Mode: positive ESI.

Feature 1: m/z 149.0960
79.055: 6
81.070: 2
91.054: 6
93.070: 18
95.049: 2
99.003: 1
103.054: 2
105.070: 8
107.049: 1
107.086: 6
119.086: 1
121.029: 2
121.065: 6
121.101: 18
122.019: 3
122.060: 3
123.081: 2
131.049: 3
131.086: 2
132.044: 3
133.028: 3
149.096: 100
The ion is C10H13O+. (p = 1.00). tR 3.5 min.
Annotated peaks: 79.055 = C6H7+ loss of C4H6O | 81.070 = C6H9+ loss of C4H4O | 91.054 = C7H7+ loss of C3H6O | 93.070 = C7H9+ loss of C3H4O | 95.049 = C6H7O+ loss of C4H6 | 103.054 = C8H7+ loss of C2H6O | 105.070 = C8H9+ loss of C2H4O | 107.049 = C7H7O+ loss of C3H6 | 107.086 = C8H11+ loss of C2H2O | 119.086 = C9H11+ loss of CH2O | 121.065 = C8H9O+ loss of C2H4 | 121.101 = C9H13+ loss of CO | 123.081 = C8H11O+ loss of C2H2 | 131.086 = C10H11+ loss of H2O | 149.096 = C10H13O+ (precursor)
Chance of each structure for C10H12O [M+H]+: 10% Mesitaldehyde, Cc1cc(C)c(C=O)c(C)c1 | 3% Cuminaldehyde, CC(C)c1ccc(C=O)cc1 | 3% 2,4,5-trimethylbenzaldehyde, Cc1cc(C)c(C=O)cc1C | 84% not listed

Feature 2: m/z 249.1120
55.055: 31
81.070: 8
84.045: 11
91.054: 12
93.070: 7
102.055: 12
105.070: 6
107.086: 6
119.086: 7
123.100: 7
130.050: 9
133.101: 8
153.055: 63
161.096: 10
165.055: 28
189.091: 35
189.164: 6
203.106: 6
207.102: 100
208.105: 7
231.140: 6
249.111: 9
The ion is C14H17O4+. (p = 0.99). tR 3.5 min.
Annotated peaks: 55.055 = C4H7+ | 81.070 = C6H9+ | 91.054 = C7H7+ | 93.070 = C7H9+ | 105.070 = C8H9+ | 107.086 = C8H11+ | 119.086 = C9H11+ | 133.101 = C10H13+ | 153.055 = C8H9O3+ loss of C6H8O | 161.096 = C11H13O+ loss of C3H4O3 | 165.055 = C9H9O3+ loss of C5H8O | 189.091 = C12H13O2+ loss of C2H4O2 | 203.106 = C13H15O2+ loss of CH2O2 | 207.102 = C12H15O3+ loss of C2H2O | 249.111 = C14H17O4+ (precursor)

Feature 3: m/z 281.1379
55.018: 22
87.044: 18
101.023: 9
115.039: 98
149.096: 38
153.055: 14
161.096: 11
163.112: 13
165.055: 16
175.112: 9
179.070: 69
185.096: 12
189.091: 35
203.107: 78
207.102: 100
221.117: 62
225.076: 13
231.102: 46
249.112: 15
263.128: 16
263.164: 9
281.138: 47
The ion is C15H21O5+. (p = 0.99). tR 3.5 min.
Annotated peaks: 55.018 = C3H3O+ | 87.044 = C4H7O2+ | 101.023 = C4H5O3+ | 115.039 = C5H7O3+ | 149.096 = C10H13O+ | 153.055 = C8H9O3+ | 161.096 = C11H13O+ | 163.112 = C11H15O+ | 165.055 = C9H9O3+ | 175.112 = C12H15O+ | 179.070 = C10H11O3+ | 185.096 = C13H13O+ loss of C2H8O4 | 189.091 = C12H13O2+ loss of C3H8O3 | 203.107 = C13H15O2+ loss of C2H6O3 | 207.102 = C12H15O3+ loss of C3H6O2 | 221.117 = C13H17O3+ loss of C2H4O2 | 225.076 = C11H13O5+ loss of C4H8 | 231.102 = C14H15O3+ loss of CH6O2 | 249.112 = C14H17O4+ loss of CH4O | 263.128 = C15H19O4+ loss of H2O | 281.138 = C15H21O5+ (precursor)

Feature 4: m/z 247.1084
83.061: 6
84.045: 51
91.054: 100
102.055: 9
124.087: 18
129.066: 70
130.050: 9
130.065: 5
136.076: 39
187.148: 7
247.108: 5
Level 3: C13H14N2O3 | [M+H]+ | Antineoplaston A10 or isomer | O=C1CCC(NC(=O)Cc2ccccc2)C(=O)N1. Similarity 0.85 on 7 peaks. tR 4.0 min.
Annotated peaks: 83.061 = C4H7N2+ | 84.045 = C4H6NO+ | 91.054 = C7H7+ | 129.066 = C5H9N2O2+ | 136.076 = C8H10NO+ | 247.108 = C13H15N2O3+ (precursor)

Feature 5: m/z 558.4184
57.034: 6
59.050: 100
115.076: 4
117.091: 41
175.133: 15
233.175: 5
PPG (9), CC(O)COC(C)COC(C)COC(C)COC(C)COC(C)COC(C)COC(C)COC(C)CO; C27H56O10, [M+NH4]+. No standard was run. (p = 0.97). tR 4.1 min.
Annotated peaks: 57.034 = C3H5O+ | 59.050 = C3H7O+ | 115.076 = C6H11O2+ | 117.091 = C6H13O2+ | 175.133 = C9H19O3+ | 233.175 = C12H25O4+
Chance of each structure for C27H56O10 [M+NH4]+: 97% PPG (9), CC(O)COC(C)COC(C)COC(C)COC(C)COC(C)COC(C)COC(C)COC(C)CO | 3% not listed

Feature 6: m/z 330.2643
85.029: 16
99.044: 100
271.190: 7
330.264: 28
The ion is C18H36NO4+. Class: Fatty Acyls. (p = 1.00). tR 4.4 min.
Annotated peaks: 85.029 = C4H5O2+ | 99.044 = C5H7O2+ | 271.190 = C15H27O4+ loss of C3H9N | 330.264 = C18H36NO4+ (precursor)

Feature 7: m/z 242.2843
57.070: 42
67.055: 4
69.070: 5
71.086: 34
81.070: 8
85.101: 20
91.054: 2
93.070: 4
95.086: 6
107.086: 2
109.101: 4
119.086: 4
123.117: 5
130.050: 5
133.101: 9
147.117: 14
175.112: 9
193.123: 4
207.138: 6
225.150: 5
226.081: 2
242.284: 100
The ion is C16H36N+. (p = 0.92). tR 4.4 min.
Annotated peaks: 57.070 = C4H9+ | 69.070 = C5H9+ | 71.086 = C5H11+ | 85.101 = C6H13+ | 242.284 = C16H36N+ (precursor)

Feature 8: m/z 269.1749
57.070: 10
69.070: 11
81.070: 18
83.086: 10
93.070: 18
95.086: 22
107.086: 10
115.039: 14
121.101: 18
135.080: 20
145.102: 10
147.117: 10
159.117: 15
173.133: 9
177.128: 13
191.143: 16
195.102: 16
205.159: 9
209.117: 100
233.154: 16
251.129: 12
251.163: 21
The ion is C15H25O4+. (p = 1.00). tR 4.5 min.
Annotated peaks: 57.070 = C4H9+ | 69.070 = C5H9+ | 81.070 = C6H9+ | 83.086 = C6H11+ | 93.070 = C7H9+ | 95.086 = C7H11+ | 107.086 = C8H11+ | 115.039 = C5H7O3+ | 121.101 = C9H13+ | 135.080 = C9H11O+ | 145.102 = C11H13+ | 147.117 = C11H15+ | 159.117 = C12H15+ | 173.133 = C13H17+ loss of C2H8O4 | 177.128 = C12H17O+ loss of C3H8O3 | 191.143 = C13H19O+ loss of C2H6O3 | 195.102 = C11H15O3+ loss of C4H10O | 205.159 = C14H21O+ loss of CH2O2 + H2O | 209.117 = C12H17O3+ loss of C3H8O | 233.154 = C15H21O2+ loss of 2 H2O

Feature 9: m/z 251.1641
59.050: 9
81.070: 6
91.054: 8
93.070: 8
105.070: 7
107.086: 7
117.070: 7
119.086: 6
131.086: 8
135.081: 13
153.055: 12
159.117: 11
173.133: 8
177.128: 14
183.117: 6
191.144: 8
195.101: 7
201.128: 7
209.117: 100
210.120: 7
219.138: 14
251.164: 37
The ion is C15H23O3+. (p = 1.00). tR 4.8 min.
Annotated peaks: 59.050 = C3H7O+ | 81.070 = C6H9+ | 91.054 = C7H7+ | 93.070 = C7H9+ | 105.070 = C8H9+ | 107.086 = C8H11+ | 117.070 = C9H9+ | 119.086 = C9H11+ | 131.086 = C10H11+ | 135.081 = C9H11O+ | 153.055 = C8H9O3+ loss of C7H14 | 159.117 = C12H15+ loss of C3H8O3 | 173.133 = C13H17+ loss of C2H6O3 | 177.128 = C12H17O+ loss of C3H6O2 | 183.117 = C14H15+ loss of CH8O3 | 191.144 = C13H19O+ loss of C2H4O2 | 195.101 = C11H15O3+ loss of C4H8 | 201.128 = C14H17O+ loss of CH6O2 | 209.117 = C12H17O3+ loss of C3H6 | 219.138 = C14H19O2+ loss of CH4O | 251.164 = C15H23O3+ (precursor)

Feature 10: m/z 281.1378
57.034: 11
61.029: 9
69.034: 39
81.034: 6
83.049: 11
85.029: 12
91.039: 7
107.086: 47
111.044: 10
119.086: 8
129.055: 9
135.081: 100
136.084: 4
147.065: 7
The ion is C15H21O5+. (p = 1.00). tR 4.8 min.
Annotated peaks: 57.034 = C3H5O+ | 61.029 = C2H5O2+ | 69.034 = C4H5O+ | 81.034 = C5H5O+ | 83.049 = C5H7O+ | 85.029 = C4H5O2+ | 91.039 = C3H7O3+ | 107.086 = C8H11+ | 111.044 = C6H7O2+ | 119.086 = C9H11+ | 129.055 = C6H9O3+ | 135.081 = C9H11O+ | 147.065 = C6H11O4+
Chance of each structure for C15H22O6 [M+H-H2O]+: 27% Cc1ccc(C2OC(CO)C(O)C(C(O)CO)O2)cc1C | 9% Cc1ccc(C2OCC(O)C(C(O)C(O)CO)O2)cc1C | 7% Cc1ccc(C2OCC(O)C(C(O)C(O)CO)O2)c(C)c1 | 57% not listed

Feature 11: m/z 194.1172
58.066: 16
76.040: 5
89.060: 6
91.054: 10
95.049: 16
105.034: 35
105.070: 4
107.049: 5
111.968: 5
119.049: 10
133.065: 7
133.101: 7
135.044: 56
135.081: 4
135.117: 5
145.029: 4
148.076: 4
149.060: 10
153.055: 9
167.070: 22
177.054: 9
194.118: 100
The ion is C11H16NO2+. (p = 0.93). tR 5.0 min.
Annotated peaks: 58.066 = C3H8N+ | 76.040 = C2H6NO2+ | 91.054 = C7H7+ | 95.049 = C6H7O+ loss of C5H9NO | 105.034 = C7H5O+ loss of C4H11NO | 105.070 = C8H9+ loss of C3H7NO2 | 107.049 = C7H7O+ loss of C4H9NO | 119.049 = C8H7O+ loss of C3H9NO | 133.065 = C9H9O+ loss of C2H7NO | 133.101 = C10H13+ loss of CH3NO2 | 135.044 = C8H7O2+ loss of C3H9N | 135.081 = C9H11O+ loss of C2H5NO | 135.117 = C10H15+ loss of CHNO2 | 148.076 = C9H10NO+ loss of C2H6O | 149.060 = C9H9O2+ loss of C2H7N | 194.118 = C11H16NO2+ (precursor)

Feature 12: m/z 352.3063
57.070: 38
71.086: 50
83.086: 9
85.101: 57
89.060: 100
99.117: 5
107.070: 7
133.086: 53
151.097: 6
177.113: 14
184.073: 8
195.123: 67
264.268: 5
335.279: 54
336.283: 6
Likely formula C18H38O5 ([M+NH4]+, ion C18H42NO5+). (p = 0.96). tR 5.1 min.
Annotated peaks: 57.070 = C4H9+ | 71.086 = C5H11+ | 83.086 = C6H11+ | 85.101 = C6H13+ | 99.117 = C7H15+ | 107.070 = C4H11O3+ | 151.097 = C6H15O4+ | 195.123 = C8H19O5+ | 335.279 = C18H39O5+ loss of NH3
Chance of each structure for C18H38O5 [M+NH4]+: 37% 2-[2-[2-(2-decoxyethoxy)ethoxy]ethoxy]ethanol, CCCCCCCCCCOCCOCCOCCOCCO | 5% 2-[2-[2-[2-(8-methylnonoxy)ethoxy]ethoxy]ethoxy]ethanol, CC(C)CCCCCCCOCCOCCOCCOCCO | 58% not listed

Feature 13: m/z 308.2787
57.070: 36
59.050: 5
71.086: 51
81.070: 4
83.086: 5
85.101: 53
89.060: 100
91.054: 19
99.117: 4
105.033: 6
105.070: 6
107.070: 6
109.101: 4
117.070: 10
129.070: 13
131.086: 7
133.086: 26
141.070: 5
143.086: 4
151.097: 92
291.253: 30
Likely formula C16H34O4 ([M+NH4]+, ion C16H38NO4+). (p = 0.94). tR 5.1 min.
Annotated peaks: 57.070 = C4H9+ | 59.050 = C3H7O+ | 71.086 = C5H11+ | 81.070 = C6H9+ | 83.086 = C6H11+ | 85.101 = C6H13+ | 91.054 = C7H7+ | 99.117 = C7H15+ | 105.070 = C8H9+ | 107.070 = C4H11O3+ | 109.101 = C8H13+ | 151.097 = C6H15O4+ | 291.253 = C16H35O4+ loss of NH3
Chance of each structure for C16H34O4 [M+NH4]+: 49% 2-[2-(2-decoxyethoxy)ethoxy]ethanol, CCCCCCCCCCOCCOCCOCCO | 14% 2-[2-[2-(8-methylnonoxy)ethoxy]ethoxy]ethanol, CC(C)CCCCCCCOCCOCCOCCO | 6% 2-[2-[2-(3-methylnonoxy)ethoxy]ethoxy]ethanol, CCCCCCC(C)CCOCCOCCOCCO | 4% 2-[2-[2-(7-methylnonoxy)ethoxy]ethoxy]ethanol, CCC(C)CCCCCCOCCOCCOCCO | 27% not listed

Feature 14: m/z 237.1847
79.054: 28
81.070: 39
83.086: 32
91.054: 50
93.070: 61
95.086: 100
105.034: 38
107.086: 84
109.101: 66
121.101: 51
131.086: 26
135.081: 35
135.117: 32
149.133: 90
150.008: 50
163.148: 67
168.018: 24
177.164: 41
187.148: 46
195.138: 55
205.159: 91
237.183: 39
The ion is C15H25O2+. (p = 1.00). tR 5.1 min.
Annotated peaks: 79.054 = C6H7+ | 81.070 = C6H9+ | 83.086 = C6H11+ | 91.054 = C7H7+ | 93.070 = C7H9+ | 95.086 = C7H11+ | 105.034 = C7H5O+ | 107.086 = C8H11+ | 109.101 = C8H13+ | 121.101 = C9H13+ | 135.081 = C9H11O+ | 135.117 = C10H15+ | 149.133 = C11H17+ loss of C4H8O2 | 163.148 = C12H19+ loss of C3H6O2 | 177.164 = C13H21+ loss of C2H4O2 | 187.148 = C14H19+ loss of CH6O2 | 195.138 = C12H19O2+ loss of C3H6 | 205.159 = C14H21O+ loss of CH4O | 237.183 = C15H25O2+ (precursor)

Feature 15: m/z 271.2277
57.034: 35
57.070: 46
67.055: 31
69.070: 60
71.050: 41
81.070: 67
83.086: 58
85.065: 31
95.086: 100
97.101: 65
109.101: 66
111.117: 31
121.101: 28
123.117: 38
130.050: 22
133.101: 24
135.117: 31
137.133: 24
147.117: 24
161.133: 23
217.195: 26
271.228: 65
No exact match. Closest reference: FA 18:2;O ([M+H]+ 297.2424), shifted by -26.0157 (-C2H2). That gives C16H30O3 ([M+H]+). Suggests C2H2 fewer. The link is tentative. tR 5.2 min.
Annotated peaks: 57.034 = C3H5O+ | 57.070 = C4H9+ | 67.055 = C5H7+ | 69.070 = C5H9+ | 71.050 = C4H7O+ | 81.070 = C6H9+ | 83.086 = C6H11+ | 85.065 = C5H9O+ | 95.086 = C7H11+ | 97.101 = C7H13+ | 109.101 = C8H13+ | 111.117 = C8H15+ | 121.101 = C9H13+ | 123.117 = C9H15+ | 133.101 = C10H13+ | 135.117 = C10H15+ | 137.133 = C10H17+ | 147.117 = C11H15+ | 217.195 = C16H25+ loss of 3 H2O | 271.228 = C16H31O3+ (precursor)

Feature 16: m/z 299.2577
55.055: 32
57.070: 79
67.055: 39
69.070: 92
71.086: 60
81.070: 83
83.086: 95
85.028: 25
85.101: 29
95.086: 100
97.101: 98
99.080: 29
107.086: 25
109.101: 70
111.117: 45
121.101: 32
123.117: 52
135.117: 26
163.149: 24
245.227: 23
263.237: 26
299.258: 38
The ion is C18H35O3+. (p = 1.00). tR 5.4 min.
Annotated peaks: 55.055 = C4H7+ | 57.070 = C4H9+ | 67.055 = C5H7+ | 69.070 = C5H9+ | 71.086 = C5H11+ | 81.070 = C6H9+ | 83.086 = C6H11+ | 85.028 = C4H5O2+ | 85.101 = C6H13+ | 95.086 = C7H11+ | 97.101 = C7H13+ | 99.080 = C6H11O+ | 107.086 = C8H11+ | 109.101 = C8H13+ | 111.117 = C8H15+ | 121.101 = C9H13+ | 123.117 = C9H15+ | 135.117 = C10H15+ | 163.149 = C12H19+ | 245.227 = C18H29+ loss of 3 H2O | 263.237 = C18H31O+ loss of 2 H2O | 299.258 = C18H35O3+ (precursor)

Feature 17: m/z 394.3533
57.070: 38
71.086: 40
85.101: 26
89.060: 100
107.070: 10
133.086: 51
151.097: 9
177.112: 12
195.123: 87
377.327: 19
Likely formula C21H44O5 ([M+NH4]+, ion C21H48NO5+). (p = 0.99). tR 5.5 min.
Annotated peaks: 57.070 = C4H9+ | 71.086 = C5H11+ | 85.101 = C6H13+ | 107.070 = C4H11O3+ | 151.097 = C6H15O4+ | 195.123 = C8H19O5+ | 377.327 = C21H45O5+ loss of NH3
Chance of each structure for C21H44O5 [M+NH4]+: 30% 2-[2-[2-(2-tridecoxyethoxy)ethoxy]ethoxy]ethanol, CCCCCCCCCCCCCOCCOCCOCCOCCO | 5% 2-[2-[2-[2-(11-methyldodecoxy)ethoxy]ethoxy]ethoxy]ethanol, CC(C)CCCCCCCCCCOCCOCCOCCOCCO | 65% not listed

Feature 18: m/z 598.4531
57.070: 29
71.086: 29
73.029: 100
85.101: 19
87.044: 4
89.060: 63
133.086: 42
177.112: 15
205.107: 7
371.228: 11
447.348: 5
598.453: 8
Likely formula C30H60O10 ([M+NH4]+, ion C30H64NO10+). Class: Carboxylic acids and derivatives. (p = 0.99). tR 5.6 min.
Annotated peaks: 57.070 = C4H9+ | 71.086 = C5H11+ | 73.029 = C3H5O2+ | 85.101 = C6H13+ | 87.044 = C4H7O2+ | 89.060 = C4H9O2+ | 133.086 = C6H13O3+ | 177.112 = C8H17O4+ | 205.107 = C9H17O5+ | 371.228 = C16H35O9+ | 598.453 = C30H64NO10+ (precursor)
Chance of each structure for C30H60O10 [M+NH4]+: 18% CCCCCCCCCCCCCOCCOCCOCCOCCOCCOCCOCCOCCOC=O (in silico) | 4% CCCCCCCCCCCCCOCCOCCOCCOCCOCCOCCOCCOCCC(=O)O | 78% not listed

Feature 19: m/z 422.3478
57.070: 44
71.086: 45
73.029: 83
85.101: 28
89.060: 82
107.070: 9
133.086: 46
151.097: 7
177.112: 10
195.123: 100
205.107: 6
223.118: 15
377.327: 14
Likely formula C22H44O6 ([M+NH4]+, ion C22H48NO6+). (p = 0.94). tR 5.7 min.
Annotated peaks: 57.070 = C4H9+ | 71.086 = C5H11+ | 73.029 = C3H5O2+ | 85.101 = C6H13+ | 107.070 = C4H11O3+ | 151.097 = C6H15O4+ | 195.123 = C8H19O5+ | 205.107 = C9H17O5+ | 223.118 = C9H19O6+ | 377.327 = C21H45O5+ loss of CH3NO
Chance of each structure for C22H44O6 [M+NH4]+: 20% CCCCCCCCCCCCCOCCOCCOCCOCCOC=O (in silico) | 80% not listed

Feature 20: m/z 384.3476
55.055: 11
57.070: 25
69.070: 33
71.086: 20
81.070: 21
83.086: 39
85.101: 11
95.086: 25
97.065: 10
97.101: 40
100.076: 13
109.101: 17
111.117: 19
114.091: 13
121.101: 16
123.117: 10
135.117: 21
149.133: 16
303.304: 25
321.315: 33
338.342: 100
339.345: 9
Likely formula C23H45NO3 ([M+H]+, ion C23H46NO3+). (p = 0.96). tR 5.8 min.
Annotated peaks: 55.055 = C4H7+ | 57.070 = C4H9+ | 69.070 = C5H9+ | 71.086 = C5H11+ | 81.070 = C6H9+ | 83.086 = C6H11+ | 85.101 = C6H13+ | 95.086 = C7H11+ | 97.065 = C6H9O+ | 97.101 = C7H13+ | 100.076 = C5H10NO+ | 109.101 = C8H13+ | 111.117 = C8H15+ | 114.091 = C6H12NO+ | 121.101 = C9H13+ | 123.117 = C9H15+ | 135.117 = C10H15+ | 149.133 = C11H17+ | 303.304 = C22H39+ loss of CH7NO3 | 321.315 = C22H41O+ loss of CH5NO2 | 338.342 = C22H44NO+ loss of CH2O2
Chance of each structure for C23H45NO3 [M+H]+: 14% 23-amino-23-oxotricosanoic acid, NC(=O)CCCCCCCCCCCCCCCCCCCCCC(=O)O | 86% not listed

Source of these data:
Organism or sample type: Homo sapiens
Acquired on: Q Exactive
Extract: methanol
Clinical group: healthy
Method: C18 positive ESI, Q Exactive
Material: urine
Data set: Amerindians UrbanizationGradient
